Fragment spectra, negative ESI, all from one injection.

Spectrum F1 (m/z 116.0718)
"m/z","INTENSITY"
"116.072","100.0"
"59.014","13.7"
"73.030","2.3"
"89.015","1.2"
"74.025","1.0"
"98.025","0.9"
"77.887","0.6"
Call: Ion formula C5H10NO2-; adduct and structure open. Estimated probability 1.00. tR 11.1 min. Energy setting: 40.

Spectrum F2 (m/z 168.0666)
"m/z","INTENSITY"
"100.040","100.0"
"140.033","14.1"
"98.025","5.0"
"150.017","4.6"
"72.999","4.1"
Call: Fragments: 100.040 C4H6NO2-, 98.025 C4H4NO2-. Ion formula C8H10NO3-; adduct and structure open. Estimated probability 0.96. tR 11.1 min. Energy setting: 40.

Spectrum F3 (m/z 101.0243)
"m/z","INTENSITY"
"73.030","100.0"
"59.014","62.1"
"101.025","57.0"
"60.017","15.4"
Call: Ion formula C4H5O3-; adduct and structure open. Estimated probability 1.00. tR 11.1 min. Energy setting: 40.

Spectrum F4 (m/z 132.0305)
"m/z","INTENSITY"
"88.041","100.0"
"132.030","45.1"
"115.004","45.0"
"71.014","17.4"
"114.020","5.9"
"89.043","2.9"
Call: Best structure, with high confidence: Aspartic acid, NC(CC(=O)O)C(=O)O (C4H7NO4, [M-H]-). Estimated probability 0.97. tR 11.2 min. Energy setting: 40.
Chance of each structure for C4H7NO4 [M-H]-: 0.97 Aspartic acid, NC(CC(=O)O)C(=O)O; 0.03 none of these

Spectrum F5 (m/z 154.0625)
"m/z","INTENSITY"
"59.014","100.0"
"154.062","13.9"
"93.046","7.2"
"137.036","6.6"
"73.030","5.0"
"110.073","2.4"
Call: Fragment formulas: 137.036 C6H5N2O2-, 93.046 C5H5N2-, 73.030 C3H5O2-, 59.014 C2H3O2-. Ion formula C6H8N3O2-; adduct and structure open. Estimated probability 0.99. tR 11.2 min. Energy setting: 40.

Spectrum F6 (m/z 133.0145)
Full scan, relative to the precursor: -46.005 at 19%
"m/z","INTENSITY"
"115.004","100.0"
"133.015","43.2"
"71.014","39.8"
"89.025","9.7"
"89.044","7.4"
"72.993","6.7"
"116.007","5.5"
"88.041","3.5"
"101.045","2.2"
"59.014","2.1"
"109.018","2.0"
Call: Ion formula C4H5O5-; adduct and structure open. Estimated probability 1.00. tR 11.2 min. Energy setting: 40.

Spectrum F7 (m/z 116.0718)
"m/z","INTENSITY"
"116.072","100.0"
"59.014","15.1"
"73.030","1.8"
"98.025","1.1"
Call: Ion formula C5H10NO2-; adduct and structure open. Estimated probability 1.00. tR 11.3 min. Energy setting: 40.

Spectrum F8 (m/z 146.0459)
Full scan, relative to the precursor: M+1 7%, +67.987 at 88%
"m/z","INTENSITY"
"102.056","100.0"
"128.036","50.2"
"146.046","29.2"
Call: Ion formula C5H8NO4-; adduct and structure open. Estimated probability 1.00. tR 11.3 min. Energy setting: 40.

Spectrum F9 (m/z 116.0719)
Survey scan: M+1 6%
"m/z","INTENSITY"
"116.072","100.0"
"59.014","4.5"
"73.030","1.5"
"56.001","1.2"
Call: Peaks explained: 73.030 C3H5O2-, 59.014 C2H3O2-. Ion formula C5H10NO2-; adduct and structure open. Estimated probability 0.99. tR 11.4 min. Energy setting: 40.

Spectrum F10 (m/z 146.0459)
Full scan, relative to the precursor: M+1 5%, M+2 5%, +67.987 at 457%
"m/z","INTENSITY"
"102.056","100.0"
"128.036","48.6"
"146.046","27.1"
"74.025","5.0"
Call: Main product ions: 128.036 C5H6NO3-, 102.056 C4H8NO2-, 74.025 C2H4NO2-. Best structure, with high confidence: glutamic acid, NC(CCC(=O)O)C(=O)O (C5H9NO4, [M-H]-). Estimated probability 0.96. tR 11.5 min. Energy setting: 40.
Chance of each structure for C5H9NO4 [M-H]-: 0.96 glutamic acid, NC(CCC(=O)O)C(=O)O; 0.04 none of these

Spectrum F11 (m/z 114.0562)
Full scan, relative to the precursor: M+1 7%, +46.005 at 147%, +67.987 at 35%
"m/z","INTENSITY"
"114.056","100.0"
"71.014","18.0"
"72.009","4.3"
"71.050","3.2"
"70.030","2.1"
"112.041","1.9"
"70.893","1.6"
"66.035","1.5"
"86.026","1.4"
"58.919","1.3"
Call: C5H8NO2-; most likely C5H9NO2 as [M-H]-. No structure assigned. Estimated probability 0.92. tR 11.5 min. Energy setting: 40.
Chance of each structure for C5H9NO2 [M-H]-: 0.07 3-aminocyclobutane-1-carboxylic acid, NC1CC(C(=O)O)C1; 0.05 4-methylazetidine-2-carboxylic acid, CC1CC(C(=O)O)N1; 0.04 1-methylazetidine-2-carboxylic acid, CN1CCC1C(=O)O; 0.04 2-aminocyclobutane-1-carboxylic acid, NC1CCC1C(=O)O; 0.80 none of these

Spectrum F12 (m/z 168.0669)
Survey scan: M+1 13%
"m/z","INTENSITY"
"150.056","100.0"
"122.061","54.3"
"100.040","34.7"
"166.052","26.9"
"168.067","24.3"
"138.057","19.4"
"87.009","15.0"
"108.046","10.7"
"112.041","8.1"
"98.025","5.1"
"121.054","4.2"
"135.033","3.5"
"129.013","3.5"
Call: Fragments: 150.056 C8H8NO2-, 138.057 C7H8NO2-, 122.061 C7H8NO-, 108.046 C6H6NO-. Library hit: pyridoxine; C8H11NO3; [M-H]-; C(O)c1cnc(C)c(O)c1CO. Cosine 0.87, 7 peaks. tR 11.5 min. Energy setting: 40.

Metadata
Organism or sample type: Mus musculus
Acquired on: Thermo Q Exactive Plus Orbitrap
Time: 16 hours
Material: bone marrow-derived macrophages
Genotype: wild type
Treatment: IL-4
Dose: 20 ng/mL
Sample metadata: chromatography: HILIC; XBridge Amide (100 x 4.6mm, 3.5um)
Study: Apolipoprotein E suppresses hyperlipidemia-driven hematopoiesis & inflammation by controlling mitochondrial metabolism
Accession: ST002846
